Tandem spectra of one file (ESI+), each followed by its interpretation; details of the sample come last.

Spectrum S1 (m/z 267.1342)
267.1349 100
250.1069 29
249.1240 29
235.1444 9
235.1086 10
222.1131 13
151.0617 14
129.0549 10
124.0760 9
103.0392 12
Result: The ion is C13H19N2O4+. Observed at 154 s.
Peak assignments: 267.1349: C13H19N2O4+ (precursor); 250.1069: C13H16NO4+ (loss of NH3); 249.1240: C13H17N2O3+ (loss of H2O); 235.1086: C12H15N2O3+ (loss of CH4O); 222.1131: C12H16NO3+ (loss of CH3NO); 129.0549: C6H9O3+; 124.0760: C7H10NO+; 103.0392: C4H7O3+

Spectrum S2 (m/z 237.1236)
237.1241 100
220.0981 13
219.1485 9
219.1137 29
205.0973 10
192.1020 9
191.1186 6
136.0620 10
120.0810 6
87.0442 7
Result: The ion is C12H17N2O3+. Observed at 154 s.
Peak assignments: 237.1241: C12H17N2O3+ (precursor); 220.0981: C12H14NO3+ (loss of NH3); 219.1137: C12H15N2O2+ (loss of H2O); 205.0973: C11H13N2O2+ (loss of CH4O); 192.1020: C11H14NO2+ (loss of CH3NO); 191.1186: C11H15N2O+ (loss of CH2O2); 120.0810: C8H10N+; 87.0442: C4H7O2+

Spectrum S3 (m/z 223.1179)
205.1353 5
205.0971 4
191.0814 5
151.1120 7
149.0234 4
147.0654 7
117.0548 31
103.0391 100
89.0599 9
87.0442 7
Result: Ion C9H19O6+, likely [M+H]+ of C9H18O6; structure open. Likely class: Carboxylic acids and derivatives. Observed at 155 s.
Peak assignments: 147.0654: C6H11O4+ (loss of C3H8O2); 117.0548: C5H9O3+; 103.0391: C4H7O3+; 89.0599: C4H9O2+; 87.0442: C4H7O2+

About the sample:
Source given for the study: Ocean Environmental Samples
Acquired on: Q Exactive
Method: Q Exactive
Title: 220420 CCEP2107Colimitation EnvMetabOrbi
Tags: Ocean
